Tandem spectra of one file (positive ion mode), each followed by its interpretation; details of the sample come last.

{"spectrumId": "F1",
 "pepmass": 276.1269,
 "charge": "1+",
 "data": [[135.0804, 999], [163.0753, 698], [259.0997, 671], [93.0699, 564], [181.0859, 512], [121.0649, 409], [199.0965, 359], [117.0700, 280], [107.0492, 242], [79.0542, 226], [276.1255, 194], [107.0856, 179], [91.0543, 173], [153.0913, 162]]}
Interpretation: Composition C12H22NO4S+; not identified further. It comes off at 3.7 min.
Annotated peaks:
- m/z 276.1255 precursor
- m/z 259.0997 C12H19O4S+
- m/z 199.0965 C10H15O4+
- m/z 181.0859 C10H13O3+
- m/z 163.0753 C10H11O2+
- m/z 153.0913 C9H13O2+
- m/z 135.0804 C9H11O+
- m/z 121.0649 C8H9O+
- m/z 117.0700 C9H9+
- m/z 107.0856 C8H11+
- m/z 107.0492 C7H7O+
- m/z 93.0699 C7H9+
- m/z 91.0543 C7H7+
- m/z 79.0542 C6H7+

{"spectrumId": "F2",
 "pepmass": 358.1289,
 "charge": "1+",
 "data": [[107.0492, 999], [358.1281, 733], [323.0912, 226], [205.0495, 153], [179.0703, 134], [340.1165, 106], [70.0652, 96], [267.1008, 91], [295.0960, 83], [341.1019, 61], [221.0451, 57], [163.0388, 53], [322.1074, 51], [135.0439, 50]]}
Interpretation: Ion formula probably C19H20NO6+. It comes off at 3.6 min.
Annotated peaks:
- m/z 358.1281 precursor
- m/z 341.1019 C19H17O6+
- m/z 323.0912 C19H15O5+
- m/z 322.1074 C19H16NO4+
- m/z 295.0960 C18H15O4+
- m/z 267.1008 C17H15O3+
- m/z 221.0451 C11H9O5+
- m/z 205.0495 C11H9O4+
- m/z 179.0703 C10H11O3+
- m/z 163.0388 C9H7O3+
- m/z 135.0439 C8H7O2+
- m/z 107.0492 C7H7O+
- m/z 70.0652 C4H8N+

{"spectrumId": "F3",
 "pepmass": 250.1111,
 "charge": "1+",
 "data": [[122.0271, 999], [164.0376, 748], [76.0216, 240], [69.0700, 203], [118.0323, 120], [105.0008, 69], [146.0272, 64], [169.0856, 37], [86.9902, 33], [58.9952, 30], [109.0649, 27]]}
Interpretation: Composition C10H20NO4S+; not identified further. It comes off at 3.6 min.
Annotated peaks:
- m/z 164.0376 C5H10NO3S+
- m/z 146.0272 C5H8NO2S+
- m/z 122.0271 C3H8NO2S+
- m/z 118.0323 C4H8NOS+
- m/z 105.0008 C3H5O2S+
- m/z 76.0216 C2H6NS+
- m/z 69.0700 C5H9+

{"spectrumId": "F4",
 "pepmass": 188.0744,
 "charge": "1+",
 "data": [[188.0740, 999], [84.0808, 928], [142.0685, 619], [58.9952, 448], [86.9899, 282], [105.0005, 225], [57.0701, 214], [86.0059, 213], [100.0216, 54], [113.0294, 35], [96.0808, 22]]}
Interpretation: Ion C8H14NO2S+, likely [M+H]+ of C8H13NO2S; structure open. It comes off at 3.8 min.
Chance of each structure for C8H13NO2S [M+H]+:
- 2-butan-2-yl-4,5-dihydro-1,3-thiazole-4-carboxylic acid, CCC(C)C1=NC(C(=O)O)CS1: 34%
- CCCCC1=NC(C(=O)O)CS1 (in silico): 11%
- not listed: 55%
Annotated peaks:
- m/z 188.0740 precursor
- m/z 142.0685 C7H12NS+
- m/z 105.0005 C3H5O2S+
- m/z 100.0216 C4H6NS+
- m/z 86.9899 C3H3OS+
- m/z 86.0059 C3H4NS+
- m/z 84.0808 C5H10N+
- m/z 58.9952 C2H3S+
- m/z 57.0701 C4H9+

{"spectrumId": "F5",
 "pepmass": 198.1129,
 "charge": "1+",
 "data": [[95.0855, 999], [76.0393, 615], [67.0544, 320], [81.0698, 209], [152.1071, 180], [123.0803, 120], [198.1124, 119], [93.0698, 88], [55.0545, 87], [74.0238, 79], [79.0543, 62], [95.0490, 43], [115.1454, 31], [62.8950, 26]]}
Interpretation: Composition C10H16NO3+; not identified further. Likely class: Carboxylic acids and derivatives. It comes off at 3.8 min.
Annotated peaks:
- m/z 198.1124 precursor
- m/z 152.1071 C9H14NO+
- m/z 123.0803 C8H11O+
- m/z 95.0855 C7H11+
- m/z 95.0490 C6H7O+
- m/z 93.0698 C7H9+
- m/z 81.0698 C6H9+
- m/z 79.0543 C6H7+
- m/z 76.0393 C2H6NO2+
- m/z 74.0238 C2H4NO2+
- m/z 67.0544 C5H7+
- m/z 55.0545 C4H7+

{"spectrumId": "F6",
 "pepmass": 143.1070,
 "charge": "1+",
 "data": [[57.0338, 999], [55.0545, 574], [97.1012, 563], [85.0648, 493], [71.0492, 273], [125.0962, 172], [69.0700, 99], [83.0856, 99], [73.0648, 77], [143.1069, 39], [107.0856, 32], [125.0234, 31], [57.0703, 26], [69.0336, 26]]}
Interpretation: Composition C8H15O2+; not identified further. It comes off at 3.6 min.
Annotated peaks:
- m/z 143.1069 precursor
- m/z 125.0962 C8H13O+
- m/z 97.1012 C7H13+
- m/z 85.0648 C5H9O+
- m/z 83.0856 C6H11+
- m/z 73.0648 C4H9O+
- m/z 71.0492 C4H7O+
- m/z 69.0700 C5H9+
- m/z 57.0338 C3H5O+
- m/z 55.0545 C4H7+

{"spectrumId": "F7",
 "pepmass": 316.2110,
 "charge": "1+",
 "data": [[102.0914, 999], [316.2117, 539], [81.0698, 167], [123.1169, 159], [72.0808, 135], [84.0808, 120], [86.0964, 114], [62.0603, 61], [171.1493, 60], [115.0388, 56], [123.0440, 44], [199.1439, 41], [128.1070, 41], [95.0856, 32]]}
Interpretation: Ion C16H30NO5+, likely [M+H]+ of C16H29NO5; structure open. It comes off at 3.7 min.
Chance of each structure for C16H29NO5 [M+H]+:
- COC(=O)CCC(=O)OCCN1C(C)(C)CC(O)CC1(C)C: 10%
- CC1(C)CC(OC(=O)CCCC(=O)O)CC(C)(C)N1CCO (in silico): 4%
- COC(=O)CCC(=O)OC1CC(C)(C)N(CCO)C(C)(C)C1 (in silico): 4%
- not listed: 82%
Annotated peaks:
- m/z 316.2117 precursor
- m/z 128.1070 C7H14NO+
- m/z 123.1169 C9H15+
- m/z 123.0440 C7H7O2+
- m/z 115.0388 C5H7O3+
- m/z 102.0914 C5H12NO+
- m/z 86.0964 C5H12N+
- m/z 84.0808 C5H10N+
- m/z 81.0698 C6H9+
- m/z 72.0808 C4H10N+
- m/z 62.0603 C2H8NO+

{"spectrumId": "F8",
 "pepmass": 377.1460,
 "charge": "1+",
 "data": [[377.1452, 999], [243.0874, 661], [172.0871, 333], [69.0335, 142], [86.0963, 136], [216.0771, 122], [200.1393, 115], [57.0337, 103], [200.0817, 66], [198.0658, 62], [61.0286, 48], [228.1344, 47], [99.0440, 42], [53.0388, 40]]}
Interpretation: Tentative: Riboflavin (C17H20N4O6, [M+H]+), Cc1cc2nc3c(=O)[nH]c(=O)nc-3n(CC(O)C(O)C(O)CO)c2cc1C, or a close isomer. It comes off at 3.7 min.
Annotated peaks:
- m/z 377.1452 precursor
- m/z 243.0874 C12H11N4O2+
- m/z 216.0771 C11H10N3O2+
- m/z 200.0817 C11H10N3O+
- m/z 198.0658 C11H8N3O+
- m/z 172.0871 C10H10N3+
- m/z 99.0440 C5H7O2+
- m/z 69.0335 C4H5O+
- m/z 61.0286 C2H5O2+
- m/z 57.0337 C3H5O+
- m/z 53.0388 C4H5+

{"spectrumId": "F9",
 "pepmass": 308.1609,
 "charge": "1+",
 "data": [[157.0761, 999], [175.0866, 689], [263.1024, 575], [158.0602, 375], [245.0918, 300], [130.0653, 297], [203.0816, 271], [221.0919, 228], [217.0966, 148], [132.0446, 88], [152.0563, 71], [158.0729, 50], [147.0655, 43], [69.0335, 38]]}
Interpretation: Ion C15H22N3O4+; neutral C15H21N3O4, RDBE 7; structure open. It comes off at 3.7 min.
Annotated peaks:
- m/z 263.1024 C13H15N2O4+
- m/z 245.0918 C13H13N2O3+
- m/z 221.0919 C11H13N2O3+
- m/z 217.0966 C12H13N2O2+
- m/z 203.0816 C11H11N2O2+
- m/z 175.0866 C10H11N2O+
- m/z 158.0602 C10H8NO+
- m/z 157.0761 C10H9N2+
- m/z 147.0655 C6H11O4+
- m/z 132.0446 C8H6NO+
- m/z 130.0653 C9H8N+

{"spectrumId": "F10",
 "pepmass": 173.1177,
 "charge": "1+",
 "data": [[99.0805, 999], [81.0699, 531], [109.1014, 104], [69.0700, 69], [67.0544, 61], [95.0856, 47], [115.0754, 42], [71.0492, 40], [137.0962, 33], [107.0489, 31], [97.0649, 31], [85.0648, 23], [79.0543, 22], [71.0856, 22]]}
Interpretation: Ion C9H17O3+, likely [M+H]+ of C9H16O3; structure open. It comes off at 3.7 min.
Annotated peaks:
- m/z 115.0754 C6H11O2+
- m/z 109.1014 C8H13+
- m/z 99.0805 C6H11O+
- m/z 95.0856 C7H11+
- m/z 81.0699 C6H9+
- m/z 69.0700 C5H9+
- m/z 67.0544 C5H7+

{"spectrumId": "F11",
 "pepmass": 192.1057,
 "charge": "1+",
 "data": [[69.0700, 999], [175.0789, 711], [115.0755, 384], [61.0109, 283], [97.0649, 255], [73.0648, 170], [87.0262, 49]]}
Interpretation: Composition C8H18NO2S+; not identified further. It comes off at 3.6 min.
Annotated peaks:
- m/z 175.0789 C8H15O2S+
- m/z 115.0755 C6H11O2+
- m/z 97.0649 C6H9O+
- m/z 87.0262 C4H7S+
- m/z 73.0648 C4H9O+
- m/z 69.0700 C5H9+
- m/z 61.0109 C2H5S+

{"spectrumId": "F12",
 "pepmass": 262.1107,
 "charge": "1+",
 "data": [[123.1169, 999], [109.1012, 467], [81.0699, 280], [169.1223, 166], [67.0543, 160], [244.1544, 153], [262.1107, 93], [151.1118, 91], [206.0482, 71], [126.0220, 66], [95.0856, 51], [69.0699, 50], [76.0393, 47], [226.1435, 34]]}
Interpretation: Composition C11H20NO4S+; not identified further. It comes off at 3.6 min.
Annotated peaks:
- m/z 262.1107 precursor
- m/z 206.0482 C7H12NO4S+
- m/z 169.1223 C10H17O2+
- m/z 151.1118 C10H15O+
- m/z 126.0220 C2H8NO3S+
- m/z 123.1169 C9H15+
- m/z 109.1012 C8H13+
- m/z 95.0856 C7H11+
- m/z 81.0699 C6H9+
- m/z 76.0393 C2H6NO2+
- m/z 69.0699 C5H9+
- m/z 67.0543 C5H7+

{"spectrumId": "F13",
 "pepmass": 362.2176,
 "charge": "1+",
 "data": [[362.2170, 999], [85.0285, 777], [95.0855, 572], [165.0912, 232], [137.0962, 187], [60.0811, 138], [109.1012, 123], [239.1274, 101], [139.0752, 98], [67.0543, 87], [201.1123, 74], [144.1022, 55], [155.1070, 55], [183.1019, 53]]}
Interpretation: [M+H]+ of CAR 10:1;O3, C17H31NO7. It comes off at 3.6 min.
Annotated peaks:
- m/z 362.2170 precursor
- m/z 201.1123 C10H17O4+
- m/z 183.1019 C10H15O3+
- m/z 165.0912 C10H13O2+
- m/z 155.1070 C9H15O2+
- m/z 144.1022 C7H14NO2+
- m/z 139.0752 C8H11O2+
- m/z 137.0962 C9H13O+
- m/z 109.1012 C8H13+
- m/z 95.0855 C7H11+
- m/z 85.0285 C4H5O2+
- m/z 67.0543 C5H7+
- m/z 60.0811 C3H10N+

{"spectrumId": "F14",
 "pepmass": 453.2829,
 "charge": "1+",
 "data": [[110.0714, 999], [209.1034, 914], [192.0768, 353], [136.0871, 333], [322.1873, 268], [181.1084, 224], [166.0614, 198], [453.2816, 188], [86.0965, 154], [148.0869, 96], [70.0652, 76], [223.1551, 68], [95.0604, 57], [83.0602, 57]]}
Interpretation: Ion C21H37N6O5+, likely [M+H]+ of C21H36N6O5; structure open. It comes off at 3.7 min.
Annotated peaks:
- m/z 453.2816 precursor
- m/z 322.1873 C15H24N5O3+
- m/z 223.1551 C11H19N4O+
- m/z 209.1034 C9H13N4O2+
- m/z 192.0768 C9H10N3O2+
- m/z 181.1084 C8H13N4O+
- m/z 166.0614 C7H8N3O2+
- m/z 148.0869 C8H10N3+
- m/z 136.0871 C7H10N3+
- m/z 110.0714 C5H8N3+
- m/z 95.0604 C5H7N2+
- m/z 86.0965 C5H12N+
- m/z 83.0602 C4H7N2+
- m/z 70.0652 C4H8N+

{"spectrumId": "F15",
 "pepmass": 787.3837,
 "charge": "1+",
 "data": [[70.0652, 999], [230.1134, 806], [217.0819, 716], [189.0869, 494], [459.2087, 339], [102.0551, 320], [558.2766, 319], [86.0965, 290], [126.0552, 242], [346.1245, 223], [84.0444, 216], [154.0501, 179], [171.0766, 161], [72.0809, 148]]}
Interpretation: Ion C33H55N8O14+, likely [M+H]+ of C33H54N8O14; structure open. It comes off at 3.7 min.
Chance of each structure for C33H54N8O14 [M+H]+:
- CCC(C)C(NC(=O)C(CCC(=O)O)NC(=O)C(CCC(=O)O)NC(=O)C(N)CO)C(=O)NC(C(=O)N1CCCC1C(=O)NC(CC(N)=O)C(=O)O)C(C)C (in silico): 11%
- not listed: 89%
Annotated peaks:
- m/z 230.1134 C9H16N3O4+
- m/z 217.0819 C8H13N2O5+
- m/z 189.0869 C7H13N2O4+
- m/z 171.0766 C7H11N2O3+
- m/z 154.0501 C7H8NO3+
- m/z 126.0552 C6H8NO2+
- m/z 102.0551 C4H8NO2+
- m/z 86.0965 C5H12N+
- m/z 84.0444 C4H6NO+
- m/z 72.0809 C4H10N+
- m/z 70.0652 C4H8N+

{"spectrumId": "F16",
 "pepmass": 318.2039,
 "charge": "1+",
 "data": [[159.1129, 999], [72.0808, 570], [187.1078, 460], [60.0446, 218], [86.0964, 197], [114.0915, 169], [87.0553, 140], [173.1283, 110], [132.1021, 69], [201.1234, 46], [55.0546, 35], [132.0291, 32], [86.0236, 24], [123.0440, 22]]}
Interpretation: Ion C14H28N3O5+, likely [M+H]+ of C14H27N3O5; structure open. It comes off at 3.7 min.
Chance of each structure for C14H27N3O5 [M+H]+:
- Ser-Val-Leu, CC(C)CC(NC(=O)C(NC(=O)C(N)CO)C(C)C)C(=O)O: 15%
- Ser-Val-Ile, CCC(C)C(NC(=O)C(NC(=O)C(N)CO)C(C)C)C(=O)O: 12%
- not listed: 73%
Annotated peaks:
- m/z 201.1234 C9H17N2O3+
- m/z 187.1078 C8H15N2O3+
- m/z 173.1283 C8H17N2O2+
- m/z 159.1129 C7H15N2O2+
- m/z 132.1021 C6H14NO2+
- m/z 114.0915 C6H12NO+
- m/z 87.0553 C3H7N2O+
- m/z 86.0964 C5H12N+
- m/z 72.0808 C4H10N+
- m/z 60.0446 C2H6NO+

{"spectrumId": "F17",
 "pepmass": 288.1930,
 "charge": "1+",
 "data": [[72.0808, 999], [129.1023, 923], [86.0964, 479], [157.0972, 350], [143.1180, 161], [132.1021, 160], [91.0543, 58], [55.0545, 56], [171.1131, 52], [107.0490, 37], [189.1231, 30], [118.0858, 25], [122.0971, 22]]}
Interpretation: Ion C13H26N3O4+, likely [M+H]+ of C13H25N3O4; structure open. It comes off at 3.7 min.
Chance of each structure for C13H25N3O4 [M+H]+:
- Gly-Val-Leu, CC(C)CC(NC(=O)C(NC(=O)CN)C(C)C)C(=O)O: 32%
- Gly-Val-Ile, CCC(C)C(NC(=O)C(NC(=O)CN)C(C)C)C(=O)O: 7%
- not listed: 61%
Annotated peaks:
- m/z 171.1131 C8H15N2O2+
- m/z 157.0972 C7H13N2O2+
- m/z 143.1180 C7H15N2O+
- m/z 132.1021 C6H14NO2+
- m/z 129.1023 C6H13N2O+
- m/z 91.0543 C7H7+
- m/z 86.0964 C5H12N+
- m/z 72.0808 C4H10N+
- m/z 55.0545 C4H7+

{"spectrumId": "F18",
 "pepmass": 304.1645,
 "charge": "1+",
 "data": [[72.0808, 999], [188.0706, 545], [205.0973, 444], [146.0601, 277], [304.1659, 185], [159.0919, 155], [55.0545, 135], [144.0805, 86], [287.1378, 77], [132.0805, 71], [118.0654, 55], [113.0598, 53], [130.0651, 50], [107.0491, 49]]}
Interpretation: C16H21N3O3, [M+H]+: Val-trp or an isomer (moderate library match). c1(CC(NC(=O)C(N)C(C)C)C(=O)O)c[nH]c2ccccc12. It comes off at 3.8 min.
Annotated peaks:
- m/z 304.1659 precursor
- m/z 205.0973 C11H13N2O2+
- m/z 188.0706 C11H10NO2+
- m/z 159.0919 C10H11N2+
- m/z 146.0601 C9H8NO+
- m/z 144.0805 C10H10N+
- m/z 132.0805 C9H10N+
- m/z 130.0651 C9H8N+
- m/z 72.0808 C4H10N+
- m/z 55.0545 C4H7+

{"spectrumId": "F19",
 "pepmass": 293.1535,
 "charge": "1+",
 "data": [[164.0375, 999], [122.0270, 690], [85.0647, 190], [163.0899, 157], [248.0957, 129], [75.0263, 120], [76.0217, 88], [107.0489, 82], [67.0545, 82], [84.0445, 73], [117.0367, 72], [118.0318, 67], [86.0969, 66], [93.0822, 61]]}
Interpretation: Composition C12H25N2O4S+; not identified further. This ion alone may not settle the call. It comes off at 3.8 min.
Annotated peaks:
- m/z 248.0957 C10H18NO4S+
- m/z 164.0375 C5H10NO3S+
- m/z 163.0899 C6H15N2OS+
- m/z 122.0270 C3H8NO2S+
- m/z 118.0318 C4H8NOS+
- m/z 117.0367 C5H9OS+
- m/z 107.0489 C7H7O+
- m/z 86.0969 C5H12N+
- m/z 85.0647 C5H9O+
- m/z 84.0445 C4H6NO+
- m/z 76.0217 C2H6NS+
- m/z 75.0263 C3H7S+
- m/z 67.0545 C5H7+

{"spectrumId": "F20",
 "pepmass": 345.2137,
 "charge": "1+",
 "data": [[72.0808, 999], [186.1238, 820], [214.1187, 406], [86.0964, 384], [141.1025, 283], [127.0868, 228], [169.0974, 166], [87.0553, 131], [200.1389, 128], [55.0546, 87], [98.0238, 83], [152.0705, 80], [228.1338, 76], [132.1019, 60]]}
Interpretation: Ion C15H29N4O5+, likely [M+H]+ of C15H28N4O5; structure open. It comes off at 3.7 min.
Chance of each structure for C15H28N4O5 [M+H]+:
- Asn-Val-Ile, CCC(C)C(NC(=O)C(NC(=O)C(N)CC(N)=O)C(C)C)C(=O)O: 11%
- Asn-Val-Leu, CC(C)CC(NC(=O)C(NC(=O)C(N)CC(N)=O)C(C)C)C(=O)O: 5%
- not listed: 84%
Annotated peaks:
- m/z 228.1338 C10H18N3O3+
- m/z 214.1187 C9H16N3O3+
- m/z 200.1389 C9H18N3O2+
- m/z 186.1238 C8H16N3O2+
- m/z 169.0974 C8H13N2O2+
- m/z 152.0705 C8H10NO2+
- m/z 141.1025 C7H13N2O+
- m/z 132.1019 C6H14NO2+
- m/z 127.0868 C6H11N2O+
- m/z 98.0238 C4H4NO2+
- m/z 87.0553 C3H7N2O+
- m/z 86.0964 C5H12N+
- m/z 72.0808 C4H10N+
- m/z 55.0546 C4H7+

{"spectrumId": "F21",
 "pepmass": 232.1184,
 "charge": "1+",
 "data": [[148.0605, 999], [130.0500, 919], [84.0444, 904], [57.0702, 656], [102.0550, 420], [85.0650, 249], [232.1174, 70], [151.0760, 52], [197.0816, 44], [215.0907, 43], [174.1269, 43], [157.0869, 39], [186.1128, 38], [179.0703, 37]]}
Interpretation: Ion C10H18NO5+, likely [M+H]+ of C10H17NO5; structure open. It comes off at 3.7 min.
Chance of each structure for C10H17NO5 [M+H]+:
- CC(C)CC(=O)NC(CCC(=O)O)C(=O)O: 32%
- Glu-C5:0, CCCCC(=O)NC(CCC(=O)O)C(=O)O (in silico): 3%
- not listed: 65%
Annotated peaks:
- m/z 232.1174 precursor
- m/z 215.0907 C10H15O5+
- m/z 197.0816 C10H13O4+
- m/z 151.0760 C9H11O2+
- m/z 148.0605 C5H10NO4+
- m/z 130.0500 C5H8NO3+
- m/z 102.0550 C4H8NO2+
- m/z 85.0650 C5H9O+
- m/z 84.0444 C4H6NO+
- m/z 57.0702 C4H9+

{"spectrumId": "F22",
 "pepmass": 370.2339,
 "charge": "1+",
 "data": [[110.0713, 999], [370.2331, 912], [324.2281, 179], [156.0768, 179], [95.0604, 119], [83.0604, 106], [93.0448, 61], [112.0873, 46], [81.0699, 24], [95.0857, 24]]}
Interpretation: Ion formula probably C18H32N3O5+. It comes off at 3.8 min.
Annotated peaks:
- m/z 370.2331 precursor
- m/z 324.2281 C17H30N3O3+
- m/z 156.0768 C6H10N3O2+
- m/z 112.0873 C5H10N3+
- m/z 110.0713 C5H8N3+
- m/z 95.0604 C5H7N2+
- m/z 93.0448 C5H5N2+
- m/z 83.0604 C4H7N2+

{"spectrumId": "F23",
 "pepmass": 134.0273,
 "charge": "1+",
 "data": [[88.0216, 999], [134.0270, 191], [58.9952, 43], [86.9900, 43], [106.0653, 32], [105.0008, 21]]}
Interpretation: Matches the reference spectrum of Thiazolidine-4-carboxylic acid. Formula C4H7NO2S, ion [M+H]+, structure O=C(O)C1CSCN1. Regioisomers cannot be ruled out by MS2. It comes off at 3.8 min.
Annotated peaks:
- m/z 134.0270 precursor
- m/z 105.0008 C3H5O2S+
- m/z 88.0216 C3H6NS+
- m/z 86.9900 C3H3OS+
- m/z 58.9952 C2H3S+

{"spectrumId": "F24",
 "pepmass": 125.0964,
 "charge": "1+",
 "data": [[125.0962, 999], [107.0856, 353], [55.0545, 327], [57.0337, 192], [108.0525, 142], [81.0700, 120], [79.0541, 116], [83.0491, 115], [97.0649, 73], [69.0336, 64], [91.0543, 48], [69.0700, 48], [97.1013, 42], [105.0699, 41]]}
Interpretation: Composition C8H13O+; not identified further. It comes off at 3.5 min.
Annotated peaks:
- m/z 125.0962 precursor
- m/z 107.0856 C8H11+
- m/z 97.1013 C7H13+
- m/z 97.0649 C6H9O+
- m/z 91.0543 C7H7+
- m/z 83.0491 C5H7O+
- m/z 81.0700 C6H9+
- m/z 79.0541 C6H7+
- m/z 69.0700 C5H9+
- m/z 69.0336 C4H5O+
- m/z 57.0337 C3H5O+
- m/z 55.0545 C4H7+

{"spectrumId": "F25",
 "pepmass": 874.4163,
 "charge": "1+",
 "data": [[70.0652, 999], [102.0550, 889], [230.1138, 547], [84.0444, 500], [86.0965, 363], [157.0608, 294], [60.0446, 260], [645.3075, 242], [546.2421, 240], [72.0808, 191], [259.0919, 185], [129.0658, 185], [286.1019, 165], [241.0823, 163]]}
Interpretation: Ion C36H60N9O16+, likely [M+H]+ of C36H59N9O16; structure open. Likely class: Carboxylic acids and derivatives. It comes off at 3.7 min.
Annotated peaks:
- m/z 259.0919 C10H15N2O6+
- m/z 230.1138 C9H16N3O4+
- m/z 157.0608 C6H9N2O3+
- m/z 129.0658 C5H9N2O2+
- m/z 102.0550 C4H8NO2+
- m/z 86.0965 C5H12N+
- m/z 84.0444 C4H6NO+
- m/z 72.0808 C4H10N+
- m/z 70.0652 C4H8N+
- m/z 60.0446 C2H6NO+

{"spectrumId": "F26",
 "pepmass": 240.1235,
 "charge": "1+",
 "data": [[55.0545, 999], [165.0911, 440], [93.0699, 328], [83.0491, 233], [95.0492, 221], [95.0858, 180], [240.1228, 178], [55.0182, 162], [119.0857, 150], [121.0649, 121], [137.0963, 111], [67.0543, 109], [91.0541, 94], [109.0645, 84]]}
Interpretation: Composition C12H18NO4+; not identified further. Likely class: Carboxylic acids and derivatives. It comes off at 3.6 min.
Annotated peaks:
- m/z 240.1228 precursor
- m/z 165.0911 C10H13O2+
- m/z 137.0963 C9H13O+
- m/z 121.0649 C8H9O+
- m/z 119.0857 C9H11+
- m/z 109.0645 C7H9O+
- m/z 95.0858 C7H11+
- m/z 95.0492 C6H7O+
- m/z 93.0699 C7H9+
- m/z 91.0541 C7H7+
- m/z 83.0491 C5H7O+
- m/z 67.0543 C5H7+
- m/z 55.0545 C4H7+
- m/z 55.0182 C3H3O+

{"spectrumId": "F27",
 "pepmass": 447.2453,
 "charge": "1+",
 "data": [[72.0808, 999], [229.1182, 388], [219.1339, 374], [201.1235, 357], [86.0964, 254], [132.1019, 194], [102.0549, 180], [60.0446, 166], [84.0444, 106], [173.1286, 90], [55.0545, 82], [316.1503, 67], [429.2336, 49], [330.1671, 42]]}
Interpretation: Ion C19H35N4O8+, likely [M+H]+ of C19H34N4O8; structure open. It comes off at 3.6 min.
Chance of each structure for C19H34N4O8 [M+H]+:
- CC(C)CC(NC(=O)C(CO)NC(=O)C(CCC(=O)O)NC(=O)C(N)C(C)C)C(=O)O (in silico): 19%
- not listed: 81%
Annotated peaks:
- m/z 429.2336 C19H33N4O7+
- m/z 316.1503 C13H22N3O6+
- m/z 229.1182 C10H17N2O4+
- m/z 219.1339 C9H19N2O4+
- m/z 201.1235 C9H17N2O3+
- m/z 173.1286 C8H17N2O2+
- m/z 132.1019 C6H14NO2+
- m/z 102.0549 C4H8NO2+
- m/z 86.0964 C5H12N+
- m/z 84.0444 C4H6NO+
- m/z 72.0808 C4H10N+
- m/z 60.0446 C2H6NO+
- m/z 55.0545 C4H7+

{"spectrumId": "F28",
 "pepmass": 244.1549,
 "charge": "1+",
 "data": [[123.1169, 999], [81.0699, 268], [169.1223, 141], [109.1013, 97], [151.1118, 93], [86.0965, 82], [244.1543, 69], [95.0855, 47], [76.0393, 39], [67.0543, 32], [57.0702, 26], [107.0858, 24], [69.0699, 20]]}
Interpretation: Composition C12H22NO4+; not identified further. It comes off at 3.6 min.
Annotated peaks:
- m/z 244.1543 precursor
- m/z 169.1223 C10H17O2+
- m/z 151.1118 C10H15O+
- m/z 123.1169 C9H15+
- m/z 109.1013 C8H13+
- m/z 95.0855 C7H11+
- m/z 86.0965 C5H12N+
- m/z 81.0699 C6H9+

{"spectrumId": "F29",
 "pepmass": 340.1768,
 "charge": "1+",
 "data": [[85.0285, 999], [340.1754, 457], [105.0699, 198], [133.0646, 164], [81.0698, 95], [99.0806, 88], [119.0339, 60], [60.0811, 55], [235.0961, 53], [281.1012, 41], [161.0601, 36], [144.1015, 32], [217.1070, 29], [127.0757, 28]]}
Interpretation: Composition C17H26NO6+; not identified further. It comes off at 3.8 min.
Annotated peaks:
- m/z 340.1754 precursor
- m/z 281.1012 C14H17O6+
- m/z 235.0961 C13H15O4+
- m/z 133.0646 C9H9O+
- m/z 119.0339 C4H7O4+
- m/z 105.0699 C8H9+
- m/z 99.0806 C6H11O+
- m/z 85.0285 C4H5O2+
- m/z 81.0698 C6H9+
- m/z 60.0811 C3H10N+

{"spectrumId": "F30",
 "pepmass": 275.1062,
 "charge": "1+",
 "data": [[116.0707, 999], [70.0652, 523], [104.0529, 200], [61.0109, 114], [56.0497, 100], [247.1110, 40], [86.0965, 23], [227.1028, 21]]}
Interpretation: Ion C11H19N2O4S+, likely [M+H]+ of C11H18N2O4S; structure open. Likely class: Carboxylic acids and derivatives. It comes off at 3.8 min.
Chance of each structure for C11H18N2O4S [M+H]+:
- CSCCC(NC=O)C(=O)N1CCCC1C(=O)O (in silico): 23%
- not listed: 77%
Annotated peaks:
- m/z 247.1110 C10H19N2O3S+
- m/z 116.0707 C5H10NO2+
- m/z 104.0529 C4H10NS+
- m/z 70.0652 C4H8N+
- m/z 61.0109 C2H5S+
- m/z 56.0497 C3H6N+

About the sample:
Organism or sample type: Mus musculus
MS platform: Q Exactive
Study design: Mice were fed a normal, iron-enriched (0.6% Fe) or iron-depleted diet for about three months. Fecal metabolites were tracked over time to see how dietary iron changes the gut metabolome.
Time: day 61
Treatment: normal chow diet (control)
Method: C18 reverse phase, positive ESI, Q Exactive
Extract: methanol-water (4:1)
Material: feces
Health: healthy
Dataset: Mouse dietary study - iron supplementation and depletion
Tags: Dietary study, iron, metals
